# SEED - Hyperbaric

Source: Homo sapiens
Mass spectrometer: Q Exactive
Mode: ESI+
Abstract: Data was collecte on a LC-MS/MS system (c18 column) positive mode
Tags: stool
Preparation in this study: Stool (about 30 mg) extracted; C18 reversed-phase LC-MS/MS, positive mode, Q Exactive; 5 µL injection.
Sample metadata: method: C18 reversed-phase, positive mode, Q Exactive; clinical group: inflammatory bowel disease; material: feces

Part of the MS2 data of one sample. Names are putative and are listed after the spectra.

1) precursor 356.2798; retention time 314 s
- 60.0813   12 C3H10N+
- 85.0286   100 C4H5O2+
- 90.9767   5
- 97.1012   4
- 297.2057   7 C17H29O4+ loss of C3H9N
- 356.2800   43 C20H38NO4+ (precursor)
2) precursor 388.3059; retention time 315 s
- 60.0812   11 C3H10N+
- 85.0285   100 C4H5O2+
- 103.0390   4
- 144.1019   4
- 145.0496   8 C6H9O4+
- 388.3062   51 C21H42NO5+ (precursor)
3) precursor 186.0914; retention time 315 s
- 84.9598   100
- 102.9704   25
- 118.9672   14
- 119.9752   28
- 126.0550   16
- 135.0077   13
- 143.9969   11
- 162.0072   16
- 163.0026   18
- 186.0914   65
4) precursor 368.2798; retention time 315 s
- 60.0813   10 C3H10N+
- 81.0704   6 C6H9+
- 85.0285   100 C4H5O2+
- 90.9767   5
- 109.1016   5 C8H13+
- 189.1643   7 C14H21+
- 368.2799   60 C21H38NO4+ (precursor)
5) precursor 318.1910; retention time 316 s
- 69.0338   15 C4H5O+
- 113.0598   100 C6H9O2+
- 127.0755   73 C7H11O2+
6) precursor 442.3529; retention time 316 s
- 60.0813   17 C3H10N+
- 69.0702   7 C5H9+
- 81.0701   4
- 83.0857   5 C6H11+
- 85.0286   100 C4H5O2+
- 90.9765   4
- 95.0856   5 C7H11+
- 97.1012   5 C7H13+
- 144.1018   4 C7H14NO2+
- 442.3531   73 C25H48NO5+ (precursor)
7) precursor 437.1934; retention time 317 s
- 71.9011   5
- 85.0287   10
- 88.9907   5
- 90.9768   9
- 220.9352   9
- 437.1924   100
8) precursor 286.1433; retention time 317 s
- 69.0702   4 C5H9+
- 112.0758   5 C6H10NO+ (piece *C(=O)N1CCCCC1)
- 113.0598   5
- 135.0440   18 C8H7O2+
- 143.0496   5 C10H7O+
- 171.0441   5 C11H7O2+
- 173.0598   4 C11H9O2+ (piece *C=CC=Cc1ccc2c(c1)OCO2)
- 201.0547   100 C12H9O3+ (piece *C(=O)C=CC=Cc1ccc2c(c1)OCO2)
- 202.0583   8
- 286.1434   68 C17H20NO3+ (precursor)
9) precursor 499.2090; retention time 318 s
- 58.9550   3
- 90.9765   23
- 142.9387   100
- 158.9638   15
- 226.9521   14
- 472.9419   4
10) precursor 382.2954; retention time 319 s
- 60.0812   25 C3H10N+
- 69.0702   60 C5H9+
- 83.0856   7 C6H11+
- 85.0285   100 C4H5O2+
- 97.1012   6 C7H13+
- 109.1012   20 C8H13+
- 123.1169   20 C9H15+
- 139.1119   6 C9H15O+
- 144.1020   7 C7H14NO2+
- 382.2955   97 C22H40NO4+ (precursor)
11) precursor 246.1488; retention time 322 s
- 94.0652   33 C6H8N+
- 111.0441   100 C6H7O2+
- 146.0602   27 C9H8NO+
- 158.0968   9 C11H12N+ loss of C4H8O2
- 186.0916   22 C12H12NO+ loss of C3H8O
- 204.1021   19 C12H14NO2+ loss of C3H6
- 246.1488   16 C15H20NO2+ (precursor)
12) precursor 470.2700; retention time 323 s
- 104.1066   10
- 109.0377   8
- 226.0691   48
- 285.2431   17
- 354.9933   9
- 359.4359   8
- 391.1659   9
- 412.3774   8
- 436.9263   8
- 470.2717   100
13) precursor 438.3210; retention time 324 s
- 60.0813   16 C3H10N+
- 67.0546   8 C5H7+
- 81.0699   5 C6H9+
- 85.0285   100 C4H5O2+
- 90.9766   9
- 93.0699   8 C7H9+
- 95.0855   8 C7H11+
- 109.1014   8 C8H13+
- 144.1017   5 C7H14NO2+
- 438.3214   60 C25H44NO5+ (precursor)
14) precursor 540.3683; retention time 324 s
- 64.9778   8
- 81.0700   7 C6H9+
- 95.0856   7 C7H11+
- 120.0810   100 C8H10N+
- 142.9388   72
- 161.1333   9 C12H17+
- 166.0865   92 C9H12NO2+
- 200.9527   24
- 339.2695   10 C24H35O+
- 504.3488   22 C33H46NO3+ loss of 2 H2O
15) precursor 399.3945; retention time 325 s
- 67.0544   4
- 71.0859   6 C5H11+
- 83.0857   7 C6H11+
- 95.0856   14 C7H11+
- 100.1122   89 C6H14N+
- 117.1387   19 C6H17N2+
- 364.3595   4
- 381.3840   100 C24H49N2O+ loss of H2O
- 382.3869   16
- 399.3942   56 C24H51N2O2+ (precursor)
16) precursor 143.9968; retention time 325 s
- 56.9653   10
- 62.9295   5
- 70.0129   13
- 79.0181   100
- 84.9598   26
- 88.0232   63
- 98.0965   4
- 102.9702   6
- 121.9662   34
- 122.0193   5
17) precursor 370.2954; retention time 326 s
- 60.0813   14 C3H10N+
- 69.0701   6 C5H9+
- 85.0285   100 C4H5O2+
- 90.9767   18
- 111.1166   5 C8H15+
- 129.8297   4
- 209.1904   4 C14H25O+
- 311.2210   8 C18H31O4+ loss of C3H9N
- 362.2911   4
- 370.2960   51 C21H40NO4+ (precursor)
18) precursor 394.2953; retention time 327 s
- 60.0812   20 C3H10N+
- 67.0546   13 C5H7+
- 81.0701   17 C6H9+
- 85.0286   100 C4H5O2+
- 95.0856   14 C7H11+
- 109.1014   11 C8H13+
- 121.1011   5 C9H13+
- 144.1022   4 C7H14NO2+
- 394.2956   60 C23H40NO4+ (precursor)
19) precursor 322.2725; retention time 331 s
- 62.0604   100 C2H8NO+
- 81.0700   8 C6H9+
- 93.0699   6 C7H9+
- 95.0605   20
- 95.0857   10 C7H11+
- 105.0336   6 C7H5O+
- 107.0854   6 C8H11+
- 112.0869   17
- 121.1014   7 C9H13+
- 135.1173   7 C10H15+
20) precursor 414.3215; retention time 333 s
- 60.0812   9 C3H10N+
- 80.9479   3
- 85.0285   71 C4H5O2+
- 90.9766   9
- 95.0856   5 C7H11+
- 119.0856   100 C9H11+
- 135.0805   6 C9H11O+
- 145.0493   6 C6H9O4+
- 414.3217   45 C23H44NO5+ (precursor)

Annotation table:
1 (356.2798): CAR 13:1, C20H37NO4, [M+H]+; acylcarnitine by its class-specific fragments.
2 (388.3059): [M+H]+ of CAR 14:0;O, C21H41NO5 (rule-based lipid annotation).
3 (186.0914): No confident match or formula.
4 (368.2798): Fragments are those of a acylcarnitine. Mass fits CAR 14:2, C21H37NO4, as [M+H]+.
5 (318.1910): The ion is C15H28NO6+. Confidence 0.93.
6 (442.3529): Level 3: CAR 18:1;O | C25H47NO5 | [M+H]+.
7 (437.1934): No annotation.
8 (286.1433): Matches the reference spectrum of Piperine. Formula C17H19NO3, ion [M+H]+, structure O=C(C=CC=Cc1ccc2c(c1)OCO2)N1CCCCC1.
9 (499.2090): No confident match or formula.
10 (382.2954): Fragments are those of a acylcarnitine. Mass fits CAR 15:2, C22H39NO4, as [M+H]+. The chain is known only by its carbons and double bonds.
11 (246.1488): Likely formula C15H19NO2 ([M+H]+, ion C15H20NO2+).
12 (470.2700): Unassigned.
13 (438.3210): Fragments are those of a acylcarnitine. Mass fits CAR 18:3;O, C25H43NO5, as [M+H]+.
14 (540.3683): Likely formula C33H49NO5 ([M+H]+, ion C33H50NO5+). Likely class: Steroids and steroid derivatives.
15 (399.3945): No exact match. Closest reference: 3-hydroxyoctadecanoyl amylamine, CCCCCCCCCCCCCCCC(O)CC(=O)NCCCCC ([M+H]+ 370.3680), shifted by +29.0265 (+CH3N). So [M+H]+ of C24H50N2O2. The formula is firmer than the structure.
16 (143.9968): No confident match or formula.
17 (370.2954): acylcarnitine; CAR 14:1; C21H39NO4; [M+H]+.
18 (394.2953): The ion is C23H40NO4+. Likely class: Fatty Acyls.
19 (322.2725): NAE 18:3, C20H35NO2, [M+H]+; N-acylethanolamine by its class-specific fragments.
20 (414.3215): Lipid: CAR 16:1;O (C23H43NO5, [M+H]+).
